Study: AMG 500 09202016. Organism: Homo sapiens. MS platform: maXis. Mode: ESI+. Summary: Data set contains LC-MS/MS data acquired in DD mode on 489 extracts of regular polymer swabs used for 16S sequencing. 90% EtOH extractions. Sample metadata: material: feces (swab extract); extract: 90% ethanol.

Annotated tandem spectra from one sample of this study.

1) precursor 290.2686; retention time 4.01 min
strong (>30%): 290.2692 [precursor] 106.0859 [C4H12NO2+ loss of C12H24O]
medium (5-30%): 288.2517 242.2478 [C15H32NO+ loss of CH4O2] 228.2033 227.1975 88.0748 [C4H10NO+]
weak (<5%): 271.2903 270.2417 243.2498 210.2300 143.0847 122.0795 [C4H12NO3+ loss of C12H24] 118.0843 107.0886 85.0643 [C5H9O+] 81.0734 81.0340
Interpretation: Ion formula C16H36NO3+; adduct and structure open.
Candidates for C16H36NO3 [M]+, with the chance of each: dodecyl-hydroxy-bis(2-hydroxyethyl)azanium, CCCCCCCCCCCC[N+](O)(CCO)CCO 30%; none of these 70%

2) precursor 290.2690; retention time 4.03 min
strong (>30%): 290.2687 [precursor]
medium (5-30%): 288.2537 242.2475 [C15H32NO+ loss of CH4O2] 227.2013 106.0851 [C4H12NO2+ loss of C12H24O] 88.0760 [C4H10NO+]
weak (<5%): 288.2866 272.2571 [C16H34NO2+ loss of H2O] 270.2401 252.2067 243.2512 193.1382 173.8822 123.0910 122.0809 [C4H12NO3+ loss of C12H24] 118.0861 [C5H12NO2+ loss of C11H24O] 107.0878 95.0841 [C7H11+ loss of C9H25NO3]
Interpretation: Ion formula C16H36NO3+; adduct and structure open.
Candidates for C16H36NO3 [M]+, with the chance of each: dodecyl-hydroxy-bis(2-hydroxyethyl)azanium, CCCCCCCCCCCC[N+](O)(CCO)CCO 30%; none of these 70%

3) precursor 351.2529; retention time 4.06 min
strong (>30%): 351.2541 [precursor] 333.2412 [C21H33O3+ loss of H2O] 277.1805 265.1787 [C16H25O3+ loss of C5H10O] 209.1163 [C12H17O3+ loss of C9H18O]
medium (5-30%): 349.1995 334.2451 331.1916 315.2319 [C21H31O2+ loss of 2 H2O] 305.2467 [C20H33O2+ loss of CH2O2] 266.1821 263.1229 247.1664 [C16H23O2+ loss of C5H12O2] 235.1664 [C15H23O2+ loss of C6H12O2] 210.1234 191.1033 99.0795 [C6H11O+] 81.0696 [C6H9+]
Interpretation: Likely formula C21H34O4 ([M+H]+, ion C21H35O4+).
